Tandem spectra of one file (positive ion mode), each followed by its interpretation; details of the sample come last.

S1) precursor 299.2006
1) 91.054,17 [C7H7+]
2) 93.070,17 [C7H9+]
3) 97.065,28 [C6H9O+]
4) 117.070,23 [C9H9+]
5) 129.070,23 [C10H9+]
6) 131.086,23 [C10H11+]
7) 143.086,21 [C11H11+]
8) 145.101,19 [C11H13+]
9) 157.101,26 [C12H13+]
10) 159.117,18 [C12H15+]
11) 169.101,33 [C13H13+]
12) 171.117,22 [C13H15+]
13) 183.117,27 [C14H15+]
14) 185.096,32 [C13H13O+]
15) 185.132,18 [C14H17+]
16) 187.112,40 [C13H15O+]
17) 201.127,20 [C14H17O+ loss of C6H10O]
18) 211.112,23 [C15H15O+ loss of C5H12O]
19) 215.143,16 [C15H19O+ loss of C5H8O]
20) 229.123,48 [C15H17O2+ loss of C5H10]
21) 281.190,31 [C20H25O+ loss of H2O]
22) 299.201,100 [C20H27O2+ precursor]
Best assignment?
The ion is C20H27O2+. Retention time: 597 s.

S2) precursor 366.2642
1) 79.054,25 [C6H7+]
2) 81.070,21 [C6H9+]
3) 91.054,25 [C7H7+]
4) 93.070,28 [C7H9+]
5) 105.070,22 [C8H9+]
6) 107.049,37 [C7H7O+]
7) 107.086,24 [C8H11+]
8) 117.070,24 [C9H9+]
9) 119.086,22 [C9H11+]
10) 121.101,26 [C9H13+]
11) 129.070,19 [C10H9+]
12) 131.086,29 [C10H11+]
13) 133.101,15 [C10H13+]
14) 143.086,19 [C11H11+]
15) 145.101,35 [C11H13+]
16) 149.096,100 [C10H13O+]
17) 157.101,19 [C12H13+]
18) 159.117,18 [C12H15+]
19) 169.101,25 [C13H13+]
20) 183.117,27 [C14H15+]
21) 187.112,21 [C13H15O+]
22) 201.127,16 [C14H17O+]
What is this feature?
Ion C21H36NO4+, likely [M+NH4]+ of C21H32O4; structure open. Retention time: 602 s.

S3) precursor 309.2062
1) 81.070,100 [C6H9+]
2) 89.060,52
3) 93.070,48 [C7H9+]
4) 95.086,30 [C7H11+]
5) 107.049,29 [C7H7O+]
6) 113.096,23 [C7H13O+]
7) 119.086,25 [C9H11+]
8) 121.065,56 [C8H9O+]
9) 123.081,23 [C8H11O+]
10) 127.075,28 [C7H11O2+]
11) 133.101,28 [C10H13+]
12) 151.097,39 [C6H15O4+]
13) 152.100,23
14) 157.101,24 [C12H13+]
15) 161.096,29 [C11H13O+]
16) 193.123,61 [C12H17O2+]
17) 199.148,25 [C15H19+]
18) 245.154,26 [C16H21O2+ loss of C2H8O2]
19) 277.181,28 [C17H25O3+ loss of CH4O]
20) 291.196,29 [C18H27O3+ loss of H2O]
21) 292.257,25
22) 309.210,37 [C18H29O4+ precursor]
Which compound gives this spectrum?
The ion is C18H29O4+. Retention time: 602 s.

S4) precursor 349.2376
1) 79.054,50 [C6H7+]
2) 81.070,21 [C6H9+]
3) 87.081,14 [C5H11O+]
4) 91.054,28 [C7H7+]
5) 93.070,100 [C7H9+]
6) 95.086,16 [C7H11+]
7) 105.070,18 [C8H9+]
8) 107.086,52 [C8H11+]
9) 117.070,24 [C9H9+]
10) 119.086,18 [C9H11+]
11) 121.101,30 [C9H13+]
12) 129.070,14 [C10H9+]
13) 131.086,25 [C10H11+]
14) 133.101,14 [C10H13+]
15) 135.081,70 [C9H11O+]
16) 143.086,13 [C11H11+]
17) 145.101,16 [C11H13+]
18) 149.096,21 [C10H13O+]
19) 153.091,30 [C9H13O2+]
20) 157.101,14 [C12H13+]
21) 169.101,14 [C13H13+]
22) 183.117,13 [C14H15+]
Which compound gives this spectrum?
Ion C21H33O4+, likely [M+H]+ of C21H32O4; structure open. Retention time: 604 s.

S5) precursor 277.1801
1) 79.054,33 [C6H7+]
2) 81.070,34 [C6H9+]
3) 91.054,62 [C7H7+]
4) 93.070,47 [C7H9+]
5) 95.086,42 [C7H11+]
6) 97.065,25 [C6H9O+]
7) 105.070,34 [C8H9+]
8) 107.086,30 [C8H11+]
9) 117.070,30 [C9H9+]
10) 119.086,55 [C9H11+]
11) 121.065,65 [C8H9O+]
12) 131.086,40 [C10H11+]
13) 133.101,57 [C10H13+]
14) 135.081,33 [C9H11O+]
15) 143.086,37 [C11H11+]
16) 147.081,56 [C10H11O+]
17) 157.101,26 [C12H13+]
18) 161.096,100 [C11H13O+]
19) 177.128,36
20) 199.148,30
21) 227.143,28
22) 245.154,37
Best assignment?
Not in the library, but it fragments like 4-Androsten-11beta-ol-3,17-dione (CC12CC(O)C3C(CCC4=CC(=O)CCC43C)C1CCC2=O) offset by -26.0157 = -C2H2. Ion C17H25O3+, neutral C17H24O3. The link is tentative. May be an in-source fragment of S3. Retention time: 605 s.

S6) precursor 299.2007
1) 81.070,16 [C6H9+]
2) 91.054,12 [C7H7+]
3) 93.070,14 [C7H9+]
4) 95.086,16 [C7H11+]
5) 105.070,14 [C8H9+]
6) 107.086,12 [C8H11+]
7) 119.086,15 [C9H11+]
8) 129.070,15 [C10H9+]
9) 131.086,19 [C10H11+]
10) 133.101,14 [C10H13+]
11) 143.086,17 [C11H11+]
12) 145.101,16 [C11H13+]
13) 157.101,18 [C12H13+]
14) 169.101,18 [C13H13+]
15) 171.117,18 [C13H15+]
16) 183.117,16 [C14H15+]
17) 187.112,12 [C13H15O+]
18) 197.133,18 [C15H17+]
19) 215.143,14 [C15H19O+ loss of C5H8O]
20) 253.195,16 [C19H25+ loss of CH2O2]
21) 281.190,32 [C20H25O+ loss of H2O]
22) 299.200,100 [C20H27O2+ precursor]
Best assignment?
The ion is C20H27O2+. Retention time: 605 s.

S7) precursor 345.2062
1) 79.055,19 [C6H7+]
2) 81.070,21 [C6H9+]
3) 91.054,27 [C7H7+]
4) 93.070,23 [C7H9+]
5) 105.070,31 [C8H9+]
6) 107.086,20 [C8H11+]
7) 117.070,21 [C9H9+]
8) 119.086,27 [C9H11+]
9) 131.086,19 [C10H11+]
10) 133.065,20 [C9H9O+]
11) 133.101,19 [C10H13+]
12) 135.081,32 [C9H11O+]
13) 143.086,23 [C11H11+]
14) 147.081,56 [C10H11O+]
15) 161.096,100 [C11H13O+]
16) 163.076,39 [C10H11O2+]
17) 195.102,42 [C11H15O3+]
18) 268.227,26
19) 284.267,18
20) 300.254,23
21) 328.082,41
22) 345.205,52 [C21H29O4+ precursor]
What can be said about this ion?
The ion is C21H29O4+. Retention time: 606 s.

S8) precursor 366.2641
1) 79.054,72 [C6H7+]
2) 81.070,83 [C6H9+]
3) 91.054,82 [C7H7+]
4) 93.070,97 [C7H9+]
5) 95.086,61 [C7H11+]
6) 105.070,83 [C8H9+]
7) 107.086,68 [C8H11+]
8) 117.070,70 [C9H9+]
9) 119.086,83 [C9H11+]
10) 121.101,69 [C9H13+]
11) 129.070,64 [C10H9+]
12) 131.086,100 [C10H11+]
13) 133.101,65 [C10H13+]
14) 143.086,59 [C11H11+]
15) 145.101,100 [C11H13+]
16) 149.096,83
17) 157.101,54 [C12H13+]
18) 159.117,56 [C12H15+]
19) 169.101,68 [C13H13+]
20) 171.117,54 [C13H15+]
21) 183.117,53 [C14H15+]
22) 187.112,55
Annotation?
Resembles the [M+NH4]+ spectrum of 7-ethenyl-1,4a,7-trimethyl-3,4,4b,5,6,9,10,10a-octahydro-2H-phenanthrene-1-carboxylic acid (C=CC1(C)C=C2CCC3C(C)(C(=O)O)CCCC3(C)C2CC1, m/z 320.2584); the precursor differs by +CH2O2. Formula C21H32O4, [M+NH4]+. The link is tentative. Retention time: 608 s.

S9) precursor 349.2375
1) 79.054,59 [C6H7+]
2) 81.070,100 [C6H9+]
3) 91.054,70 [C7H7+]
4) 93.070,84 [C7H9+]
5) 95.086,54 [C7H11+]
6) 105.070,80 [C8H9+]
7) 107.049,37 [C7H7O+]
8) 107.086,49 [C8H11+]
9) 109.065,47 [C7H9O+]
10) 117.070,50 [C9H9+]
11) 119.086,81 [C9H11+]
12) 129.070,47 [C10H9+]
13) 131.086,62 [C10H11+]
14) 133.065,40 [C9H9O+]
15) 133.101,61 [C10H13+]
16) 143.086,43 [C11H11+]
17) 145.101,54 [C11H13+]
18) 147.117,70 [C11H15+]
19) 157.101,53 [C12H13+]
20) 169.101,43 [C13H13+]
21) 171.117,38 [C13H15+]
22) 183.117,42 [C14H15+]
Identity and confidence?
Ion C21H33O4+, likely [M+H]+ of C21H32O4; structure open. Retention time: 611 s.

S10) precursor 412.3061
1) 79.054,49 [C6H7+]
2) 81.070,55 [C6H9+]
3) 91.054,84 [C7H7+]
4) 93.070,60 [C7H9+]
5) 105.070,65 [C8H9+]
6) 117.070,98 [C9H9+]
7) 119.086,66 [C9H11+]
8) 129.070,71 [C10H9+]
9) 131.086,83 [C10H11+]
10) 133.101,52 [C10H13+]
11) 141.070,60 [C11H9+]
12) 143.086,75 [C11H11+]
13) 145.101,73 [C11H13+]
14) 155.086,44 [C12H11+]
15) 157.101,67 [C12H13+]
16) 159.117,70 [C12H15+]
17) 161.096,67 [C11H13O+]
18) 169.101,59 [C13H13+]
19) 171.117,54 [C13H15+]
20) 183.117,100 [C14H15+]
21) 201.128,52 [C14H17O+]
22) 313.216,44 [C21H29O2+ loss of C2H13NO3]
Identity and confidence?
The ion is C23H42NO5+. Retention time: 611 s.

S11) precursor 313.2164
1) 81.070,23 [C6H9+]
2) 91.054,26 [C7H7+]
3) 95.086,30 [C7H11+]
4) 105.070,24 [C8H9+]
5) 117.070,40 [C9H9+]
6) 129.070,62 [C10H9+]
7) 131.086,33 [C10H11+]
8) 143.086,51 [C11H11+]
9) 155.086,37 [C12H11+]
10) 157.101,45 [C12H13+]
11) 169.101,43 [C13H13+]
12) 171.117,44 [C13H15+]
13) 183.117,34 [C14H15+]
14) 185.133,25 [C14H17+]
15) 197.133,31 [C15H17+]
16) 199.112,23 [C14H15O+]
17) 211.112,26 [C15H15O+]
18) 221.133,26
19) 237.164,33 [C18H21+ loss of C3H8O2]
20) 239.180,36 [C18H23+ loss of C3H6O2]
21) 263.180,52 [C20H23+ loss of CH6O2]
22) 281.190,100 [C20H25O+ loss of CH4O]
Annotation?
The ion is C21H29O2+. Retention time: 612 s.

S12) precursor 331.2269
1) 79.054,20 [C6H7+]
2) 81.070,28 [C6H9+]
3) 91.054,33 [C7H7+]
4) 93.070,27 [C7H9+]
5) 95.086,21 [C7H11+]
6) 105.070,32 [C8H9+]
7) 107.086,22 [C8H11+]
8) 117.070,23 [C9H9+]
9) 119.086,29 [C9H11+]
10) 129.070,24 [C10H9+]
11) 131.086,33 [C10H11+]
12) 133.101,20 [C10H13+]
13) 143.086,30 [C11H11+]
14) 145.101,27 [C11H13+]
15) 147.117,24 [C11H15+]
16) 149.060,31 [C9H9O2+]
17) 157.101,22 [C12H13+]
18) 169.101,24 [C13H13+]
19) 171.117,20 [C13H15+]
20) 271.169,100 [C18H23O2+ loss of C3H8O]
21) 299.200,22 [C20H27O2+ loss of CH4O]
22) 331.227,27 [C21H31O3+ precursor]
Identity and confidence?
The ion is C21H31O3+. Retention time: 615 s.

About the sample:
Source given for the study: Ocean Environmental Samples
Instrument: Q Exactive
Method: Q Exactive
Study: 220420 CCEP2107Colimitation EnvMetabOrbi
